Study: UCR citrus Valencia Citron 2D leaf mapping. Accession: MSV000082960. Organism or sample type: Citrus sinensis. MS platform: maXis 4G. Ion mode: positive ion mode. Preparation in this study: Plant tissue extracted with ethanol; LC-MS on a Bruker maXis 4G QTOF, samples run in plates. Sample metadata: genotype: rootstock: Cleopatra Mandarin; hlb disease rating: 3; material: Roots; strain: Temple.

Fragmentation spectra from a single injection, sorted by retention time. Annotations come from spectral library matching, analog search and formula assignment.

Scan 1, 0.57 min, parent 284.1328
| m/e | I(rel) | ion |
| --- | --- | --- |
| 85.028 | 52.3 | C4H5O2+ |
| 91.038 | 12.1 | C3H7O3+ |
| 97.028 | 12.2 | C5H5O2+ |
| 105.053 | 18.4 | C4H9O3+ |
| 122.080 | 8.9 |  |
| 127.038 | 26.7 | C6H7O3+ |
| 145.048 | 100.0 | C6H9O4+ |
| 152.055 | 18.5 | C4H10NO5+ |
| 163.059 | 90.3 | C6H11O5+ |
| 164.064 | 6.9 |  |
| 180.086 | 16.5 | C6H14NO5+ |
| 203.023 | 7.2 |  |
| 267.105 | 37.0 | C10H19O8+ loss of NH3 |
| 284.131 | 12.8 | C10H22NO8+ (precursor) |
Interpretation: Ion C10H22NO8+, likely [M+NH4]+ of C10H18O8; structure open. Estimated probability 0.99.

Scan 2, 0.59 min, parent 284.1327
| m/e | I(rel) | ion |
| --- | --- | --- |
| 85.028 | 58.9 | C4H5O2+ |
| 87.044 | 7.7 | C4H7O2+ |
| 91.038 | 8.0 | C3H7O3+ |
| 97.027 | 19.3 | C5H5O2+ |
| 105.054 | 10.1 | C4H9O3+ |
| 127.037 | 31.4 | C6H7O3+ |
| 145.048 | 100.0 | C6H9O4+ |
| 152.055 | 10.7 |  |
| 163.059 | 74.8 | C6H11O5+ |
| 180.088 | 10.2 |  |
| 203.022 | 10.1 |  |
| 221.032 | 11.0 |  |
| 267.106 | 36.3 | C10H19O8+ loss of NH3 |
| 284.135 | 8.2 | C10H22NO8+ (precursor) |
Interpretation: Ion C10H22NO8+, likely [M+NH4]+ of C10H18O8; structure open. Estimated probability 0.99.

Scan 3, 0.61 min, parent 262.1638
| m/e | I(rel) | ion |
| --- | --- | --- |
| 85.028 | 13.3 | C4H5O2+ |
| 86.096 | 1.4 | C5H12N+ |
| 120.065 | 0.9 | C4H10NO3+ |
| 122.019 | 0.9 |  |
| 144.101 | 2.2 | C7H14NO2+ |
| 145.049 | 14.0 | C6H9O4+ |
| 148.061 | 0.8 |  |
| 172.099 | 1.6 |  |
| 185.081 | 2.9 |  |
| 202.020 | 0.9 |  |
| 203.101 | 0.8 |  |
| 204.121 | 3.2 | C9H18NO4+ loss of C3H6O |
| 207.054 | 0.8 |  |
| 262.163 | 100.0 | C12H24NO5+ (precursor) |
Interpretation: CAR 5:0;O, C12H23NO5, [M+H]+; acylcarnitine by its class-specific fragments.

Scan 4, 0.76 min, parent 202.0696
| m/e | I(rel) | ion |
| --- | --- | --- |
| 114.055 | 51.7 | C5H8NO2+ loss of C3H4O3 |
| 115.054 | 10.5 |  |
| 129.038 | 11.5 |  |
| 130.067 | 7.4 |  |
| 138.052 | 11.5 |  |
| 140.962 | 14.2 |  |
| 156.065 | 100.0 | C7H10NO3+ loss of CH2O2 |
| 156.839 | 7.1 |  |
| 160.052 | 9.8 |  |
| 165.081 | 8.1 |  |
| 178.045 | 10.8 |  |
| 184.059 | 75.3 | C8H10NO4+ loss of H2O |
| 185.061 | 7.4 |  |
| 202.070 | 80.1 | C8H12NO5+ (precursor) |
Interpretation: The ion is C8H12NO5+. Estimated probability 0.96.

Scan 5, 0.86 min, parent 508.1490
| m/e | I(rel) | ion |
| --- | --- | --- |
| 122.025 | 16.0 |  |
| 155.068 | 7.4 |  |
| 177.054 | 5.6 | C10H9O3+ |
| 183.064 | 20.8 | C9H11O4+ |
| 184.067 | 3.2 |  |
| 225.075 | 100.0 | C11H13O5+ |
| 226.082 | 10.0 | C11H14O5+• |
| 284.081 | 9.0 |  |
| 346.093 | 15.4 | C14H20NO7S+ |
| 347.095 | 3.9 |  |
Interpretation: Ion C20H30NO12S+, likely [M+H]+ of C20H29NO12S; structure open. Estimated probability 0.95.
Possible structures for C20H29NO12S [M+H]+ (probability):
  COc1cc(C(CC(=O)O)SCC(N)C(=O)OC2OC(CO)C(O)C(O)C2O)cc(OC)c1O (in silico) 0.11
  COc1cc(C(CC(=O)OC2OC(CO)C(O)C(O)C2O)SCC(N)C(=O)O)cc(OC)c1O (in silico) 0.03
  none of these 0.86

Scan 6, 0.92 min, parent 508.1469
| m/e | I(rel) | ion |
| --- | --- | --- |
| 122.028 | 14.7 |  |
| 123.043 | 6.0 | C7H7O2+ |
| 145.026 | 5.5 |  |
| 149.059 | 4.4 | C9H9O2+ |
| 155.070 | 4.1 | C8H11O3+ |
| 177.052 | 16.1 |  |
| 178.053 | 3.6 |  |
| 183.064 | 41.6 | C9H11O4+ |
| 184.067 | 4.3 |  |
| 225.076 | 100.0 | C14H11NO2+• |
| 226.075 | 8.9 |  |
| 284.079 | 2.5 |  |
| 346.094 | 12.2 |  |
| 387.098 | 2.5 |  |
Interpretation: Ion C20H30NO12S+, likely [M+H]+ of C20H29NO12S; structure open. Estimated probability 0.95.
Possible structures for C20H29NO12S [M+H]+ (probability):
  COc1cc(C(CC(=O)O)SCC(N)C(=O)OC2OC(CO)C(O)C(O)C2O)cc(OC)c1O (in silico) 0.11
  COc1cc(C(CC(=O)OC2OC(CO)C(O)C(O)C2O)SCC(N)C(=O)O)cc(OC)c1O (in silico) 0.03
  none of these 0.86

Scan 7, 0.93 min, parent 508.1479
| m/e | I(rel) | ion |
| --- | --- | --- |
| 122.026 | 19.9 | C3H8NO2S+ |
| 123.042 | 4.8 |  |
| 145.025 | 3.2 |  |
| 149.056 | 3.9 |  |
| 155.067 | 3.1 |  |
| 177.055 | 7.4 |  |
| 181.084 | 3.1 |  |
| 183.063 | 23.0 | C9H11O4+ |
| 225.074 | 100.0 | C11H13O5+ |
| 226.078 | 17.1 |  |
| 227.088 | 2.9 |  |
| 284.083 | 3.1 |  |
| 346.094 | 11.5 | C14H20NO7S+ |
| 348.098 | 3.2 |  |
Interpretation: Ion C20H30NO12S+, likely [M+H]+ of C20H29NO12S; structure open. Estimated probability 0.96.
Possible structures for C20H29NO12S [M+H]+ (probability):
  COc1cc(C(CC(=O)O)SCC(N)C(=O)OC2OC(CO)C(O)C(O)C2O)cc(OC)c1O (in silico) 0.11
  COc1cc(C(CC(=O)OC2OC(CO)C(O)C(O)C2O)SCC(N)C(=O)O)cc(OC)c1O (in silico) 0.03
  none of these 0.86

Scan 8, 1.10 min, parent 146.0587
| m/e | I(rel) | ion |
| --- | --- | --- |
| 91.059 | 0.5 |  |
| 117.055 | 1.0 |  |
| 118.064 | 2.0 | C8H8N+ loss of CO |
| 119.048 | 5.2 | C8H7O+ loss of HCN |
| 120.050 | 1.1 |  |
| 122.018 | 0.6 |  |
| 128.048 | 13.7 | C9H6N+ loss of H2O |
| 146.059 | 100.0 | C9H8NO+ (precursor) |
Interpretation: The ion is C9H8NO+. Estimated probability 1.00.

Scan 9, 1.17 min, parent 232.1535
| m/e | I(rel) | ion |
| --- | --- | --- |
| 85.027 | 56.3 | C4H5O2+ |
| 121.016 | 5.5 |  |
| 127.033 | 6.2 |  |
| 145.066 | 4.5 |  |
| 147.044 | 5.7 |  |
| 173.081 | 17.3 |  |
| 175.031 | 4.5 |  |
| 180.003 | 5.3 |  |
| 191.936 | 4.3 |  |
| 195.023 | 6.0 |  |
| 201.024 | 5.0 |  |
| 205.009 | 5.8 |  |
| 215.770 | 5.3 |  |
| 232.152 | 100.0 | C11H22NO4+ (precursor) |
Interpretation: The ion is C11H22NO4+. Estimated probability 0.98.

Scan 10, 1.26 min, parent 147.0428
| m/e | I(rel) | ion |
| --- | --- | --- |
| 79.022 | 2.1 |  |
| 91.050 | 4.1 |  |
| 117.093 | 3.9 |  |
| 119.049 | 18.7 | C8H7O+ loss of CO |
| 124.037 | 2.5 |  |
| 130.007 | 2.0 |  |
| 135.032 | 3.6 |  |
| 147.044 | 100.0 | C9H7O2+ (precursor) |
Interpretation: The ion is C9H7O2+. Estimated probability 0.97.

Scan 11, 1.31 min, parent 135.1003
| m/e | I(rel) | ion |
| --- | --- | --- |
| 74.936 | 7.3 |  |
| 89.059 | 48.6 | C4H9O2+ loss of C2H6O |
| 107.081 | 7.6 |  |
| 117.089 | 17.7 |  |
| 130.083 | 6.6 |  |
| 135.102 | 100.0 | C6H15O3+ (precursor) |
Interpretation: Ion C6H15O3+, likely [M+H]+ of C6H14O3; structure open. Estimated probability 0.93.
Possible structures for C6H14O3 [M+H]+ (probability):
  2-(2-Ethoxyethoxy)ethanol, CCOCCOCCO 0.35
  none of these 0.65

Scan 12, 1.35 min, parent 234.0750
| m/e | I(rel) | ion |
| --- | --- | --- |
| 117.056 | 0.7 |  |
| 132.080 | 1.1 | C9H10N+ |
| 144.079 | 2.7 | C10H10N+ loss of C2H2O4 |
| 146.059 | 2.2 | C9H8NO+ loss of C3H4O3 |
| 160.073 | 0.7 |  |
| 162.052 | 0.9 |  |
| 172.075 | 6.7 | C11H10NO+ loss of CH2O3 |
| 174.054 | 11.0 | C10H8NO2+ loss of C2H4O2 |
| 175.061 | 2.6 | C10H9NO2+• |
| 177.052 | 0.6 |  |
| 188.070 | 9.7 | C11H10NO2+ loss of CH2O2 |
| 189.077 | 4.0 | C11H11NO2+• |
| 190.087 | 2.3 |  |
| 234.075 | 100.0 | C12H12NO4+ (precursor) |
Interpretation: Ion C12H12NO4+, likely [M+H]+ of C12H11NO4; structure open. Estimated probability 0.96.

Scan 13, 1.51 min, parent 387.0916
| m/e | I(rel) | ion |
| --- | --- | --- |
| 89.037 | 2.7 |  |
| 105.030 | 2.8 |  |
| 117.032 | 5.4 | C8H5O+ |
| 145.028 | 35.1 | C9H5O2+ |
| 146.030 | 2.8 |  |
| 147.044 | 11.7 | C9H7O2+ |
| 175.037 | 8.0 | C10H7O3+ |
| 177.054 | 100.0 | C10H9O3+ |
| 178.058 | 13.9 |  |
| 207.063 | 10.5 | C11H11O4+ |
| 223.095 | 2.8 |  |
| 367.098 | 2.5 |  |
| 369.122 | 2.7 |  |
| 385.147 | 5.5 |  |
Interpretation: Ion C16H19O11+, likely [M+H]+ of C16H18O11; structure open. Estimated probability 0.93.
Possible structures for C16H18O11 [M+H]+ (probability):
  O-Feruloylgalactaric acid, COc1cc(C=CC(=O)OC(C(=O)O)C(O)C(O)C(O)C(=O)O)ccc1O 0.30
  none of these 0.70

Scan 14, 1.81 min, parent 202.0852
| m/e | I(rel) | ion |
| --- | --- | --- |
| 103.054 | 2.0 |  |
| 115.056 | 2.6 |  |
| 131.051 | 2.7 |  |
| 144.080 | 46.9 | C10H10N+ loss of C2H2O2 |
| 145.079 | 4.4 |  |
| 146.096 | 2.5 | C10H12N+ loss of C2O2 |
| 155.057 | 2.5 |  |
| 157.054 | 4.5 |  |
| 172.075 | 59.0 | C11H10NO+ loss of CH2O |
| 173.079 | 3.2 |  |
| 174.090 | 5.1 | C11H12NO+ loss of CO |
| 186.050 | 3.0 |  |
| 187.062 | 2.7 |  |
| 202.084 | 100.0 | C12H12NO2+ (precursor) |
Interpretation: The ion is C12H12NO2+. Estimated probability 0.99.

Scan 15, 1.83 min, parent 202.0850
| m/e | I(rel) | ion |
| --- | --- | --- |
| 115.052 | 4.9 |  |
| 116.060 | 2.4 |  |
| 128.045 | 1.7 |  |
| 130.065 | 2.0 |  |
| 131.048 | 3.3 | C9H7O+ loss of C3H5NO |
| 132.081 | 1.7 |  |
| 143.070 | 1.6 |  |
| 144.079 | 35.3 | C10H10N+ loss of C2H2O2 |
| 145.092 | 2.6 |  |
| 172.075 | 52.7 | C11H10NO+ loss of CH2O |
| 173.078 | 4.7 |  |
| 174.090 | 4.4 | C11H12NO+ loss of CO |
| 186.054 | 3.7 | C11H8NO2+ loss of CH4 |
| 202.085 | 100.0 | C12H12NO2+ (precursor) |
Interpretation: The ion is C12H12NO2+. Estimated probability 0.99.

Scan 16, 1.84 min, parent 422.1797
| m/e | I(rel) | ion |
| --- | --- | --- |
| 158.059 | 6.2 | C10H8NO+ |
| 163.070 | 2.8 |  |
| 167.068 | 8.3 | C9H11O3+ |
| 177.051 | 3.1 |  |
| 188.070 | 29.5 | C11H10NO2+ |
| 210.089 | 11.0 | C14H12NO+ |
| 212.071 | 5.6 |  |
| 223.131 | 2.9 |  |
| 242.116 | 92.1 | C15H16NO2+ |
| 243.120 | 8.9 |  |
| 260.126 | 37.7 | C15H18NO3+ |
| 261.132 | 4.9 |  |
| 300.050 | 3.1 |  |
| 422.179 | 100.0 | C21H28NO8+ (precursor) |
Interpretation: Ion C21H28NO8+, likely [M+H]+ of C21H27NO8; structure open. Estimated probability 0.91.
Possible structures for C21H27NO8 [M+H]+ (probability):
  COc1c2c(nc3ccccc13)OC(C)(C)C(OC1OC(CO)C(O)C(O)C1O)C2 (in silico) 0.12
  none of these 0.88

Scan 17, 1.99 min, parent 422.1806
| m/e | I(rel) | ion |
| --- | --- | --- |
| 134.055 | 4.6 |  |
| 147.040 | 3.3 |  |
| 160.075 | 3.5 |  |
| 165.092 | 4.1 |  |
| 188.070 | 49.9 | C11H10NO2+ |
| 189.070 | 6.3 | C15H9+ |
| 200.070 | 11.0 | C12H10NO2+ |
| 212.069 | 3.3 |  |
| 242.116 | 91.5 | C15H16NO2+ |
| 243.122 | 11.4 |  |
| 260.128 | 36.6 |  |
| 261.131 | 6.1 |  |
| 263.096 | 5.3 |  |
| 422.180 | 100.0 | C21H28NO8+ (precursor) |
Interpretation: Ion C21H28NO8+, likely [M+H]+ of C21H27NO8; structure open. Class: Quinolines and derivatives. Estimated probability 0.95.

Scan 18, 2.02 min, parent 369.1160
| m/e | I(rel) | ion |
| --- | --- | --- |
| 91.053 | 42.6 | C7H7+ |
| 97.026 | 6.8 |  |
| 113.021 | 6.2 |  |
| 141.014 | 6.0 |  |
| 193.085 | 40.9 | C11H13O3+ |
| 194.091 | 8.4 |  |
| 203.069 | 71.3 | C12H11O3+ |
| 204.072 | 11.9 |  |
| 207.064 | 8.5 | C11H11O4+ |
| 235.096 | 18.6 | C13H15O4+ |
| 245.081 | 8.2 |  |
| 333.096 | 6.2 | C17H17O7+ loss of 2 H2O |
| 351.107 | 7.8 |  |
| 369.115 | 100.0 | C17H21O9+ (precursor) |
Interpretation: The ion is C17H21O9+. Estimated probability 0.95.

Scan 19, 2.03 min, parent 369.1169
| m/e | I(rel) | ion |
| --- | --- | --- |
| 85.029 | 13.8 | C4H5O2+ |
| 91.054 | 55.8 | C7H7+ |
| 113.023 | 11.9 | C5H5O3+ |
| 141.016 | 12.5 |  |
| 159.029 | 11.7 |  |
| 175.038 | 12.1 | C10H7O3+ |
| 177.052 | 11.0 |  |
| 193.084 | 35.1 | C11H13O3+ |
| 203.069 | 100.0 | C12H11O3+ |
| 204.074 | 17.6 |  |
| 207.062 | 15.0 |  |
| 235.095 | 11.4 | C13H15O4+ |
| 245.079 | 12.6 | C14H13O4+ |
| 369.118 | 81.7 | C17H21O9+ (precursor) |
Interpretation: The ion is C17H21O9+. Estimated probability 0.95.

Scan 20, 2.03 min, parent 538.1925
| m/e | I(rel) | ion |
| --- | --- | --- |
| 134.058 | 8.6 |  |
| 147.043 | 7.0 | C9H7O2+ |
| 152.070 | 17.2 |  |
| 170.079 | 21.3 |  |
| 175.037 | 14.3 |  |
| 207.065 | 46.2 |  |
| 207.134 | 7.8 |  |
| 208.068 | 6.1 |  |
| 213.077 | 6.7 |  |
| 377.119 | 10.1 | C18H15N7O3+• |
| 518.202 | 6.5 |  |
| 520.184 | 8.2 | C24H23FN9O4+ loss of H2O |
| 536.244 | 9.1 |  |
| 538.191 | 100.0 | C24H25FN9O5+ (precursor) |
Interpretation: Best formula C24H24FN9O5 as [M+H]+; not identified further.

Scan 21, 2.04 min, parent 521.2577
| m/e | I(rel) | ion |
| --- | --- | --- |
| 121.028 | 10.0 | C7H5O2+ |
| 121.064 | 10.0 | C8H9O+ |
| 138.090 | 6.5 |  |
| 149.095 | 6.7 | C10H13O+ |
| 163.146 | 5.6 |  |
| 173.131 | 4.5 | C13H17+ |
| 191.141 | 19.7 | C13H19O+ |
| 209.152 | 100.0 | C13H21O2+ |
| 210.156 | 14.4 |  |
| 223.095 | 29.7 | C12H15O4+ |
| 225.149 | 4.6 |  |
| 227.163 | 38.0 | C13H23O3+ |
| 228.165 | 5.3 |  |
| 389.216 | 4.4 | C19H33O8+ |
Interpretation: Ion C24H41O12+, likely [M+H]+ of C24H40O12; structure open. Class: Fatty Acyls. Estimated probability 0.96.

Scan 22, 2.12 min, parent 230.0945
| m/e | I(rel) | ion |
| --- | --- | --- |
| 86.005 | 2.8 |  |
| 127.031 | 87.4 | C5H7N2S+ |
| 128.034 | 9.1 |  |
| 129.025 | 3.2 |  |
| 143.027 | 4.9 | C5H7N2OS+ loss of C4H9NO |
| 171.023 | 2.4 |  |
| 175.034 | 2.3 |  |
| 186.105 | 67.4 | C8H16N3S+ loss of CO2 |
| 187.039 | 3.9 |  |
| 187.105 | 7.5 |  |
| 188.096 | 2.8 |  |
| 213.053 | 6.3 |  |
| 214.061 | 2.2 |  |
| 230.095 | 100.0 | C9H16N3O2S+ (precursor) |
Interpretation: The ion is C9H16N3O2S+. Estimated probability 1.00.

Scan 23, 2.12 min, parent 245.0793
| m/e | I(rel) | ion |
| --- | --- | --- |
| 147.043 | 6.1 | C9H7O2+ loss of C5H6O2 |
| 175.038 | 22.7 | C10H7O3+ loss of C4H6O |
| 176.042 | 3.5 |  |
| 183.079 | 2.1 |  |
| 187.038 | 7.4 | C11H7O3+ loss of C3H6O |
| 199.073 | 3.5 |  |
| 203.069 | 100.0 | C12H11O3+ loss of C2H2O |
| 204.072 | 18.1 |  |
| 211.075 | 4.9 |  |
| 227.072 | 4.9 |  |
| 236.090 | 5.3 |  |
| 245.080 | 17.6 | C14H13O4+ (precursor) |
Interpretation: The ion is C14H13O4+. Possibly formed in the source. Estimated probability 1.00.

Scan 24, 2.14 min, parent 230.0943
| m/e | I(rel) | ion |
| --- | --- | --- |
| 100.021 | 2.6 |  |
| 127.031 | 96.6 | C5H7N2S+ |
| 128.032 | 2.4 |  |
| 143.026 | 7.3 | C5H7N2OS+ loss of C4H9NO |
| 158.070 | 2.2 |  |
| 169.065 | 2.5 |  |
| 172.051 | 2.6 |  |
| 175.039 | 3.4 |  |
| 186.104 | 56.5 | C8H16N3S+ loss of CO2 |
| 187.040 | 4.2 |  |
| 187.110 | 7.4 |  |
| 214.063 | 2.7 |  |
| 222.055 | 2.4 |  |
| 230.094 | 100.0 | C9H16N3O2S+ (precursor) |
Interpretation: The ion is C9H16N3O2S+. Class: Carboxylic acids and derivatives. Estimated probability 1.00.

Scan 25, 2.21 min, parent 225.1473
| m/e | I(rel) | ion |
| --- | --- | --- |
| 95.085 | 13.2 | C7H11+ |
| 111.079 | 8.1 | C7H11O+ |
| 121.101 | 6.5 | C9H13+ |
| 123.080 | 20.0 | C8H11O+ |
| 135.116 | 5.6 | C10H15+ loss of C3H6O3 |
| 137.132 | 10.4 | C10H17+ loss of C3H4O3 |
| 147.081 | 4.3 |  |
| 147.116 | 7.9 | C11H15+ loss of C2H6O3 |
| 161.132 | 10.2 | C12H17+ loss of CH2O2 + H2O |
| 179.142 | 30.9 | C12H19O+ loss of CH2O2 |
| 189.127 | 8.9 | C13H17O+ loss of 2 H2O |
| 207.136 | 100.0 | C13H19O2+ loss of H2O |
| 208.138 | 12.0 |  |
| 225.147 | 92.0 | C13H21O3+ (precursor) |
Interpretation: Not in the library, but it fragments like Loliolide (CC1(C)CC(O)CC2(C)OC(=O)C=C12) offset by +28.0313 = +C2H4. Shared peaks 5, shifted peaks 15. So [M+H]+ of C13H20O3. The link is tentative.

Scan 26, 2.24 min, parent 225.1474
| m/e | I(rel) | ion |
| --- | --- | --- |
| 95.084 | 6.3 | C7H11+ |
| 111.080 | 6.4 | C7H11O+ |
| 119.085 | 5.6 | C9H11+ |
| 121.100 | 12.4 | C9H13+ |
| 123.080 | 18.2 | C8H11O+ |
| 135.117 | 6.9 |  |
| 137.132 | 9.7 | C10H17+ loss of C3H4O3 |
| 147.114 | 10.1 |  |
| 161.131 | 8.3 | C12H17+ loss of CH2O2 + H2O |
| 179.144 | 34.2 |  |
| 189.128 | 18.1 |  |
| 207.138 | 100.0 | C13H19O2+ loss of H2O |
| 208.136 | 8.6 |  |
| 225.147 | 67.1 | C13H21O3+ (precursor) |
Interpretation: Ion C13H21O3+, likely [M+H]+ of C13H20O3; structure open. Estimated probability 0.92.

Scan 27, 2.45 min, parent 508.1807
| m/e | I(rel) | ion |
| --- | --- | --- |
| 158.059 | 5.3 | C10H8NO+ |
| 162.054 | 3.8 | C9H8NO2+ |
| 188.069 | 41.6 | C11H10NO2+ |
| 189.072 | 4.9 |  |
| 200.069 | 4.7 | C12H10NO2+ |
| 207.065 | 8.0 | C11H11O4+ |
| 210.090 | 14.1 | C14H12NO+ |
| 212.070 | 10.2 | C13H10NO2+ |
| 242.116 | 79.1 | C15H16NO2+ |
| 243.120 | 15.8 |  |
| 260.127 | 49.6 | C15H18NO3+ |
| 261.128 | 6.0 |  |
| 464.190 | 3.0 |  |
| 508.180 | 100.0 | C24H30NO11+ (precursor) |
Interpretation: Ion C24H30NO11+, likely [M+H]+ of C24H29NO11; structure open. Class: Quinolines and derivatives. Estimated probability 0.91.

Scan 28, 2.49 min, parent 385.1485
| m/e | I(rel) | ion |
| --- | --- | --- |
| 81.034 | 3.1 |  |
| 109.025 | 2.7 |  |
| 121.027 | 51.6 | C7H5O2+ |
| 122.031 | 4.7 |  |
| 139.037 | 2.7 |  |
| 161.094 | 3.2 |  |
| 205.084 | 3.3 |  |
| 223.095 | 100.0 | C12H15O4+ |
| 224.098 | 9.8 |  |
| 241.107 | 3.3 |  |
| 265.071 | 2.4 |  |
| 367.138 | 23.3 | C18H23O8+ loss of H2O |
| 368.143 | 2.5 |  |
| 385.149 | 35.0 | C18H25O9+ (precursor) |
Interpretation: The ion is C18H25O9+. Estimated probability 0.99.

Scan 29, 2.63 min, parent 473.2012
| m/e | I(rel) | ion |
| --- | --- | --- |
| 81.032 | 8.8 | C5H5O+ |
| 85.028 | 11.5 | C4H5O2+ |
| 109.028 | 16.7 | C6H5O2+ |
| 127.038 | 100.0 | C6H7O3+ |
| 179.144 | 8.8 |  |
| 189.124 | 9.0 |  |
| 207.137 | 30.8 | C13H19O2+ |
| 208.141 | 11.3 |  |
| 213.035 | 16.3 |  |
| 225.148 | 36.7 | C13H21O3+ |
| 231.050 | 36.7 |  |
| 455.194 | 44.5 |  |
| 456.194 | 8.1 |  |
| 473.204 | 14.0 | C22H33O11+ (precursor) |
Interpretation: The ion is C22H33O11+. Estimated probability 0.97.

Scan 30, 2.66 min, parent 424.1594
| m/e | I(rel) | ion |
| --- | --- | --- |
| 174.052 | 10.4 |  |
| 175.055 | 2.4 |  |
| 177.128 | 2.6 |  |
| 186.055 | 3.0 |  |
| 204.064 | 3.0 |  |
| 216.095 | 2.4 |  |
| 244.095 | 100.0 | C14H14NO3+ |
| 245.099 | 14.8 |  |
| 261.074 | 6.8 | C14H13O5+ |
| 262.106 | 21.0 | C14H16NO4+ |
| 263.109 | 3.3 |  |
| 422.133 | 2.5 |  |
| 422.179 | 4.3 |  |
| 424.163 | 22.8 |  |
Interpretation: Ion C20H26NO9+, likely [M+H]+ of C20H25NO9; structure open. Estimated probability 0.93.

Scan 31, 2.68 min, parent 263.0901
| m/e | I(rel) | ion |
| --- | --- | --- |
| 147.042 | 2.4 | C9H7O2+ |
| 175.038 | 19.8 | C10H7O3+ loss of C4H8O2 |
| 176.038 | 1.5 |  |
| 187.038 | 9.1 | C11H7O3+ loss of C3H8O2 |
| 189.017 | 4.6 |  |
| 191.033 | 26.9 | C10H7O4+ loss of C4H8O |
| 192.036 | 2.1 |  |
| 203.069 | 75.2 | C12H11O3+ loss of C2H4O2 |
| 204.072 | 5.6 |  |
| 215.072 | 6.0 |  |
| 217.083 | 2.2 | C13H13O3+ loss of CH2O2 |
| 227.070 | 2.6 | C14H11O3+ loss of 2 H2O |
| 245.081 | 12.4 |  |
| 263.091 | 100.0 | C14H15O5+ (precursor) |
Interpretation: C14H14O5, seen as [M+H]+. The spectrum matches Khellactone, c1cc2ccc3c(c2oc1=O)C(O)C(O)C(C)(C)O3 (MSI level 2).

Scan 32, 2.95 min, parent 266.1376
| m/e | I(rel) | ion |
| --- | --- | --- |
| 105.035 | 3.2 |  |
| 133.090 | 3.8 |  |
| 134.096 | 6.4 | C9H12N+ |
| 148.111 | 16.5 | C10H14N+ |
| 160.111 | 21.6 | C11H14N+ |
| 165.113 | 5.3 | C10H15NO+• |
| 178.123 | 3.3 |  |
| 192.138 | 25.7 | C12H18NO+ loss of C2H2O3 |
| 193.140 | 4.5 |  |
| 206.116 | 18.8 | C12H16NO2+ loss of C2H4O2 |
| 220.132 | 36.6 | C13H18NO2+ loss of CH2O2 |
| 221.135 | 7.1 |  |
| 248.128 | 13.3 |  |
| 266.137 | 100.0 | C14H20NO4+ (precursor) |
Interpretation: [M+H]+ of C14H19NO4; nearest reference COCC(=O)N(c1c(C)cccc1C)C(C)C(=O)O, or a close isomer.

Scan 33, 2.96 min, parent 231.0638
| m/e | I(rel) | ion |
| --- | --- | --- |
| 91.053 | 8.8 | C7H7+ |
| 114.964 | 8.1 |  |
| 133.063 | 10.3 | C9H9O+ loss of C4H2O3 |
| 143.048 | 10.9 | C10H7O+ loss of C3H4O3 |
| 185.060 | 12.8 |  |
| 186.104 | 7.8 |  |
| 189.054 | 100.0 | C11H9O3+ loss of C2H2O |
| 190.051 | 30.3 |  |
| 193.191 | 7.8 |  |
| 194.950 | 7.8 |  |
| 202.058 | 11.9 |  |
| 213.052 | 15.0 | C13H9O3+ loss of H2O |
| 222.139 | 7.8 |  |
| 231.064 | 44.4 | C13H11O4+ (precursor) |
Interpretation: The ion is C13H11O4+. Estimated probability 0.99.
